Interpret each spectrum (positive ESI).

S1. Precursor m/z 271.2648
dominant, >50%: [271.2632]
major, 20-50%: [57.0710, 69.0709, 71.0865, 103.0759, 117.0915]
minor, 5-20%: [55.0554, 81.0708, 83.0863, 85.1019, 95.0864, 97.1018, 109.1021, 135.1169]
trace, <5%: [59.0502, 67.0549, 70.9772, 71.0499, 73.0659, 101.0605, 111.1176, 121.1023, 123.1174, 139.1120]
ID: Likely formula C17H34O2 ([M+H]+, ion C17H35O2+). Class: Fatty Acyls. (p = 0.97). RT = 83.1 min.
Fragment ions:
- 271.2632: C17H35O2+ precursor
- 139.1120: C9H15O+
- 135.1169: C10H15+
- 123.1174: C9H15+
- 121.1023: C9H13+
- 117.0915: C6H13O2+
- 111.1176: C8H15+
- 109.1021: C8H13+
- 103.0759: C5H11O2+
- 101.0605: C5H9O2+
- 97.1018: C7H13+
- 95.0864: C7H11+
- 85.1019: C6H13+
- 83.0863: C6H11+
- 81.0708: C6H9+
- 73.0659: C4H9O+
- 71.0865: C5H11+
- 71.0499: C4H7O+
- 69.0709: C5H9+
- 67.0549: C5H7+
- 59.0502: C3H7O+
- 57.0710: C4H9+
- 55.0554: C4H7+
Possible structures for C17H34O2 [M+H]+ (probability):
- Methyl hexadecanoate, CCCCCCCCCCCCCCCC(=O)OC: 0.38
- other: 0.62

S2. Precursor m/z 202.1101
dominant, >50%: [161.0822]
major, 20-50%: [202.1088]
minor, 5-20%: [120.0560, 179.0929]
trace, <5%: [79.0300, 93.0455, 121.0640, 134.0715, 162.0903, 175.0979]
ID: Composition C10H12N5+; not identified further. (p = 0.99). RT = 83.1 min.
Fragment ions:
- 202.1088: C10H12N5+ precursor
- 161.0822: C8H9N4+
- 134.0715: C7H8N3+
- 120.0560: C6H6N3+

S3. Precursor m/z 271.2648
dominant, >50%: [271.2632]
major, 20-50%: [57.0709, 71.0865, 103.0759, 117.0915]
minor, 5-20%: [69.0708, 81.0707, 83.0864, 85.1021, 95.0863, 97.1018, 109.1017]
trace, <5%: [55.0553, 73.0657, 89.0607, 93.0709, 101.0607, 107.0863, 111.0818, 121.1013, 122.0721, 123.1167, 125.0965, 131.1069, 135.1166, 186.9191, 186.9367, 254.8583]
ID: Likely formula C17H34O2 ([M+H]+, ion C17H35O2+). (p = 0.97). RT = 83.2 min.
Fragment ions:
- 271.2632: C17H35O2+ precursor
- 135.1166: C10H15+
- 131.1069: C7H15O2+
- 125.0965: C8H13O+
- 123.1167: C9H15+
- 121.1013: C9H13+
- 117.0915: C6H13O2+
- 111.0818: C7H11O+
- 109.1017: C8H13+
- 107.0863: C8H11+
- 103.0759: C5H11O2+
- 101.0607: C5H9O2+
- 97.1018: C7H13+
- 95.0863: C7H11+
- 93.0709: C7H9+
- 85.1021: C6H13+
- 83.0864: C6H11+
- 81.0707: C6H9+
- 73.0657: C4H9O+
- 71.0865: C5H11+
- 69.0708: C5H9+
- 57.0709: C4H9+
- 55.0553: C4H7+
Possible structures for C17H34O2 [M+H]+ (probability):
- Methyl hexadecanoate, CCCCCCCCCCCCCCCC(=O)OC: 0.38
- other: 0.62

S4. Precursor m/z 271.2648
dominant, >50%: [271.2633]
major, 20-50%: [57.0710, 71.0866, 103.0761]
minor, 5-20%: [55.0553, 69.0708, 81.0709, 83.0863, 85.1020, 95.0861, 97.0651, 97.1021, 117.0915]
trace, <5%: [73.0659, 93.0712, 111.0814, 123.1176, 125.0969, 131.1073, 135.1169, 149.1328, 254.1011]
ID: Likely formula C17H34O2 ([M+H]+, ion C17H35O2+). (p = 0.97). RT = 83.2 min.
Fragment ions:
- 271.2633: C17H35O2+ precursor
- 149.1328: C11H17+
- 135.1169: C10H15+
- 131.1073: C7H15O2+
- 125.0969: C8H13O+
- 123.1176: C9H15+
- 117.0915: C6H13O2+
- 111.0814: C7H11O+
- 103.0761: C5H11O2+
- 97.1021: C7H13+
- 97.0651: C6H9O+
- 95.0861: C7H11+
- 93.0712: C7H9+
- 85.1020: C6H13+
- 83.0863: C6H11+
- 81.0709: C6H9+
- 73.0659: C4H9O+
- 71.0866: C5H11+
- 69.0708: C5H9+
- 57.0710: C4H9+
- 55.0553: C4H7+
Possible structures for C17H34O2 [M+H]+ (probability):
- Methyl hexadecanoate, CCCCCCCCCCCCCCCC(=O)OC: 0.38
- other: 0.62

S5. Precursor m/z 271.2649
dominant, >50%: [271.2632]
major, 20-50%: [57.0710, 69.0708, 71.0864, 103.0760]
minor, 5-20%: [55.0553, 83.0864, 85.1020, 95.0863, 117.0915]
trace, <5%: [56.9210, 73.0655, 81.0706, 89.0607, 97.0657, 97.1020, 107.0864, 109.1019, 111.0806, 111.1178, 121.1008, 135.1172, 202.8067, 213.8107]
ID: Likely formula C17H34O2 ([M+H]+, ion C17H35O2+). (p = 0.97). RT = 83.2 min.
Fragment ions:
- 271.2632: C17H35O2+ precursor
- 135.1172: C10H15+
- 117.0915: C6H13O2+
- 111.1178: C8H15+
- 111.0806: C7H11O+
- 109.1019: C8H13+
- 107.0864: C8H11+
- 103.0760: C5H11O2+
- 97.1020: C7H13+
- 97.0657: C6H9O+
- 95.0863: C7H11+
- 85.1020: C6H13+
- 83.0864: C6H11+
- 81.0706: C6H9+
- 73.0655: C4H9O+
- 71.0864: C5H11+
- 69.0708: C5H9+
- 57.0710: C4H9+
- 55.0553: C4H7+
Possible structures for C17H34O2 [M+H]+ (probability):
- Methyl hexadecanoate, CCCCCCCCCCCCCCCC(=O)OC: 0.38
- other: 0.62

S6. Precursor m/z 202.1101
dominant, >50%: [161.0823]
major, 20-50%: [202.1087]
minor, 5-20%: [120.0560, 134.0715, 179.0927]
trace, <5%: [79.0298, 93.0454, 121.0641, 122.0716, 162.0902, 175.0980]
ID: Composition C10H12N5+; not identified further. (p = 0.99). RT = 83.2 min.
Fragment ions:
- 202.1087: C10H12N5+ precursor
- 175.0980: C9H11N4+
- 161.0823: C8H9N4+
- 134.0715: C7H8N3+
- 120.0560: C6H6N3+
- 79.0298: C4H3N2+

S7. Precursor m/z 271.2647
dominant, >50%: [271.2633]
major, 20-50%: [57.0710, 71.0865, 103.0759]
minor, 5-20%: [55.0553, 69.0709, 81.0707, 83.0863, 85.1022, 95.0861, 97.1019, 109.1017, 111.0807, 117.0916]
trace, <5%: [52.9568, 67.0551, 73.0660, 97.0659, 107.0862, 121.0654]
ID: Likely formula C17H34O2 ([M+H]+, ion C17H35O2+). Class: Fatty Acyls. (p = 0.97). RT = 83.2 min.
Fragment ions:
- 271.2633: C17H35O2+ precursor
- 117.0916: C6H13O2+
- 111.0807: C7H11O+
- 109.1017: C8H13+
- 107.0862: C8H11+
- 103.0759: C5H11O2+
- 97.1019: C7H13+
- 97.0659: C6H9O+
- 95.0861: C7H11+
- 85.1022: C6H13+
- 83.0863: C6H11+
- 81.0707: C6H9+
- 73.0660: C4H9O+
- 71.0865: C5H11+
- 69.0709: C5H9+
- 67.0551: C5H7+
- 57.0710: C4H9+
- 55.0553: C4H7+
Possible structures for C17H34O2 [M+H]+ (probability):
- Methyl hexadecanoate, CCCCCCCCCCCCCCCC(=O)OC: 0.37
- other: 0.63

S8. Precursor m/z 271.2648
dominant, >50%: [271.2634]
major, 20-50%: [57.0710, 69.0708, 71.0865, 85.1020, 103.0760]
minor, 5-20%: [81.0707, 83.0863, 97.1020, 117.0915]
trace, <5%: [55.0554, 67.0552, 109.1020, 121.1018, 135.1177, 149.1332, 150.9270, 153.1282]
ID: Likely formula C17H34O2 ([M+H]+, ion C17H35O2+). (p = 0.96). RT = 83.3 min.
Fragment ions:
- 271.2634: C17H35O2+ precursor
- 149.1332: C11H17+
- 135.1177: C10H15+
- 121.1018: C9H13+
- 117.0915: C6H13O2+
- 109.1020: C8H13+
- 103.0760: C5H11O2+
- 97.1020: C7H13+
- 85.1020: C6H13+
- 83.0863: C6H11+
- 81.0707: C6H9+
- 71.0865: C5H11+
- 69.0708: C5H9+
- 67.0552: C5H7+
- 57.0710: C4H9+
- 55.0554: C4H7+
Possible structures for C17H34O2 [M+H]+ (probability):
- Methyl hexadecanoate, CCCCCCCCCCCCCCCC(=O)OC: 0.37
- other: 0.63

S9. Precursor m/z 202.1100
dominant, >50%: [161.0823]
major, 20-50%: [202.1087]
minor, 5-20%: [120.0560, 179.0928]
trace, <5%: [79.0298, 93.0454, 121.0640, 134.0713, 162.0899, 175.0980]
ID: Composition C10H12N5+; not identified further. (p = 0.99). RT = 83.3 min.
Fragment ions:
- 202.1087: C10H12N5+ precursor
- 161.0823: C8H9N4+
- 134.0713: C7H8N3+
- 120.0560: C6H6N3+

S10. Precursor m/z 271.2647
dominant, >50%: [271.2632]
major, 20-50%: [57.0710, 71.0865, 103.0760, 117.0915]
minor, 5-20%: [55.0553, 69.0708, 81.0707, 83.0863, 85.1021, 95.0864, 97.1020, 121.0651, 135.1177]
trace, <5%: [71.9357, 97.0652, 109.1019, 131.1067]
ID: Likely formula C17H34O2 ([M+H]+, ion C17H35O2+). Class: Fatty Acyls. (p = 0.96). RT = 83.3 min.
Fragment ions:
- 271.2632: C17H35O2+ precursor
- 135.1177: C10H15+
- 131.1067: C7H15O2+
- 117.0915: C6H13O2+
- 109.1019: C8H13+
- 103.0760: C5H11O2+
- 97.1020: C7H13+
- 97.0652: C6H9O+
- 95.0864: C7H11+
- 85.1021: C6H13+
- 83.0863: C6H11+
- 81.0707: C6H9+
- 71.0865: C5H11+
- 69.0708: C5H9+
- 57.0710: C4H9+
- 55.0553: C4H7+
Possible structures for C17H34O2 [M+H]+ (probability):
- Methyl hexadecanoate, CCCCCCCCCCCCCCCC(=O)OC: 0.37
- other: 0.63

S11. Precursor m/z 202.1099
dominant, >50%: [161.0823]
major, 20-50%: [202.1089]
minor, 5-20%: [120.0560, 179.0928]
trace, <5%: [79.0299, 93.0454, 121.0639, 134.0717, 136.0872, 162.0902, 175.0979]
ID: Composition C10H12N5+; not identified further. (p = 0.99). RT = 83.3 min.
Fragment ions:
- 202.1089: C10H12N5+ precursor
- 175.0979: C9H11N4+
- 161.0823: C8H9N4+
- 120.0560: C6H6N3+

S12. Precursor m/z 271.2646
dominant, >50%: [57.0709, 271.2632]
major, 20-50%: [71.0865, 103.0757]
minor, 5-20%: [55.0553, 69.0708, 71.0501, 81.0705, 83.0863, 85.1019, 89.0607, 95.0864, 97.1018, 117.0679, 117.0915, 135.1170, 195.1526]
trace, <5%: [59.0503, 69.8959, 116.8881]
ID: Likely formula C17H34O2 ([M+H]+, ion C17H35O2+). (p = 0.96). RT = 83.3 min.
Fragment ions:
- 271.2632: C17H35O2+ precursor
- 135.1170: C10H15+
- 117.0915: C6H13O2+
- 103.0757: C5H11O2+
- 97.1018: C7H13+
- 95.0864: C7H11+
- 85.1019: C6H13+
- 83.0863: C6H11+
- 81.0705: C6H9+
- 71.0865: C5H11+
- 71.0501: C4H7O+
- 69.0708: C5H9+
- 59.0503: C3H7O+
- 57.0709: C4H9+
- 55.0553: C4H7+
Possible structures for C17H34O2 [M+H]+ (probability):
- Methyl hexadecanoate, CCCCCCCCCCCCCCCC(=O)OC: 0.37
- other: 0.63

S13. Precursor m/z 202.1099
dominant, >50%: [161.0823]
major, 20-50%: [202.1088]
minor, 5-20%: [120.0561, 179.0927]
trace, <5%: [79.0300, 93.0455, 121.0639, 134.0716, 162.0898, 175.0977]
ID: Composition C10H12N5+; not identified further. (p = 0.99). RT = 83.3 min.
Fragment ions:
- 202.1088: C10H12N5+ precursor
- 161.0823: C8H9N4+
- 120.0561: C6H6N3+

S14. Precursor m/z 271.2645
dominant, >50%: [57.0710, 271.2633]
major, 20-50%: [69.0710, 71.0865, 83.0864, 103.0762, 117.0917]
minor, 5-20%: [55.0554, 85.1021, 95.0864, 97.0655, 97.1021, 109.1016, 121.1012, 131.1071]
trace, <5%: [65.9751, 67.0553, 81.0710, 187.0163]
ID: Likely formula C17H34O2 ([M+H]+, ion C17H35O2+). (p = 0.97). RT = 83.3 min.
Fragment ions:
- 271.2633: C17H35O2+ precursor
- 131.1071: C7H15O2+
- 121.1012: C9H13+
- 117.0917: C6H13O2+
- 109.1016: C8H13+
- 103.0762: C5H11O2+
- 97.1021: C7H13+
- 97.0655: C6H9O+
- 95.0864: C7H11+
- 85.1021: C6H13+
- 83.0864: C6H11+
- 81.0710: C6H9+
- 71.0865: C5H11+
- 69.0710: C5H9+
- 67.0553: C5H7+
- 57.0710: C4H9+
- 55.0554: C4H7+
Possible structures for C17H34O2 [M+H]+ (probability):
- Methyl hexadecanoate, CCCCCCCCCCCCCCCC(=O)OC: 0.37
- other: 0.63

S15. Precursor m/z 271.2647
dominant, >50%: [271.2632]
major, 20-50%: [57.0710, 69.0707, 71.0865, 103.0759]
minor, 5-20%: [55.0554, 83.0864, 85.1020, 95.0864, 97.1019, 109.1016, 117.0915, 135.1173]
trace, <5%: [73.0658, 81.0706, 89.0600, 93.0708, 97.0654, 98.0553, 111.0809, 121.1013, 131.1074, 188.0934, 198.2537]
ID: Likely formula C17H34O2 ([M+H]+, ion C17H35O2+). (p = 0.98). RT = 83.4 min.
Fragment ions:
- 271.2632: C17H35O2+ precursor
- 135.1173: C10H15+
- 131.1074: C7H15O2+
- 121.1013: C9H13+
- 117.0915: C6H13O2+
- 111.0809: C7H11O+
- 109.1016: C8H13+
- 103.0759: C5H11O2+
- 97.1019: C7H13+
- 97.0654: C6H9O+
- 95.0864: C7H11+
- 93.0708: C7H9+
- 85.1020: C6H13+
- 83.0864: C6H11+
- 81.0706: C6H9+
- 73.0658: C4H9O+
- 71.0865: C5H11+
- 69.0707: C5H9+
- 57.0710: C4H9+
- 55.0554: C4H7+
Possible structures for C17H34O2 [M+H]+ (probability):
- Methyl hexadecanoate, CCCCCCCCCCCCCCCC(=O)OC: 0.38
- other: 0.62

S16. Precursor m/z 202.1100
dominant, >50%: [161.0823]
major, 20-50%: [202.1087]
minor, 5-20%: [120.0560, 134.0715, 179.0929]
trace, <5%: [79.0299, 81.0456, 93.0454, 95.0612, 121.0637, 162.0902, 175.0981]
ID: Composition C10H12N5+; not identified further. (p = 0.99). RT = 83.4 min.
Fragment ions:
- 202.1087: C10H12N5+ precursor
- 175.0981: C9H11N4+
- 161.0823: C8H9N4+
- 134.0715: C7H8N3+
- 120.0560: C6H6N3+
- 79.0299: C4H3N2+

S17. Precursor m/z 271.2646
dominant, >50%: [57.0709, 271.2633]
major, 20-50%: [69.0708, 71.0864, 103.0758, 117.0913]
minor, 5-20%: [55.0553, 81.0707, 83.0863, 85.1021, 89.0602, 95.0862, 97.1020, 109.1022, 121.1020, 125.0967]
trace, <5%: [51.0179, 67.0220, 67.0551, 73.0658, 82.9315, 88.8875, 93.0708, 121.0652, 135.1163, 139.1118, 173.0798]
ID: Likely formula C17H34O2 ([M+H]+, ion C17H35O2+). (p = 0.97). RT = 83.4 min.
Fragment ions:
- 271.2633: C17H35O2+ precursor
- 139.1118: C9H15O+
- 125.0967: C8H13O+
- 121.1020: C9H13+
- 117.0913: C6H13O2+
- 109.1022: C8H13+
- 103.0758: C5H11O2+
- 97.1020: C7H13+
- 95.0862: C7H11+
- 93.0708: C7H9+
- 85.1021: C6H13+
- 83.0863: C6H11+
- 81.0707: C6H9+
- 73.0658: C4H9O+
- 71.0864: C5H11+
- 69.0708: C5H9+
- 67.0551: C5H7+
- 57.0709: C4H9+
- 55.0553: C4H7+
Possible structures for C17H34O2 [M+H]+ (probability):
- Methyl hexadecanoate, CCCCCCCCCCCCCCCC(=O)OC: 0.37
- other: 0.63

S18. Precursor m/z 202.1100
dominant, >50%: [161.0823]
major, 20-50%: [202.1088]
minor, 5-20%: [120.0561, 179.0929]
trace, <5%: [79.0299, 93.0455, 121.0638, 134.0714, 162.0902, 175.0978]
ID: Composition C10H12N5+; not identified further. (p = 0.99). RT = 83.4 min.
Fragment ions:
- 202.1088: C10H12N5+ precursor
- 161.0823: C8H9N4+
- 120.0561: C6H6N3+

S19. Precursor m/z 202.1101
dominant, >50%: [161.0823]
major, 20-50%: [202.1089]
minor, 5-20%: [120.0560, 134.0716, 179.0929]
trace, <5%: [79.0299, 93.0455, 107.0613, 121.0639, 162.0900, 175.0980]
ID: Composition C10H12N5+; not identified further. (p = 0.99). RT = 83.4 min.
Fragment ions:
- 202.1089: C10H12N5+ precursor
- 175.0980: C9H11N4+
- 161.0823: C8H9N4+
- 134.0716: C7H8N3+
- 120.0560: C6H6N3+

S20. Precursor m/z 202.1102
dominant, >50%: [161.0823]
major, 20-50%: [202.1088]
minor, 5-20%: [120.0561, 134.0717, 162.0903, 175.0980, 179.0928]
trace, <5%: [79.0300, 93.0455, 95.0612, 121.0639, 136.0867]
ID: Composition C10H12N5+; not identified further. (p = 0.99). RT = 83.5 min.
Fragment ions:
- 202.1088: C10H12N5+ precursor
- 175.0980: C9H11N4+
- 161.0823: C8H9N4+
- 134.0717: C7H8N3+
- 120.0561: C6H6N3+
- 79.0300: C4H3N2+

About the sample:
Organism: Streptomyces coelicolor
Instrument: Diones UltiMate 3000
Preparation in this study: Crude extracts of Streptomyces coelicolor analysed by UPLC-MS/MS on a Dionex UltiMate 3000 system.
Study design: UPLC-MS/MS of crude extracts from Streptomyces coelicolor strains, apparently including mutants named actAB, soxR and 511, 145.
Title: Streptomyces data August 2019
Tags: Streptomyces
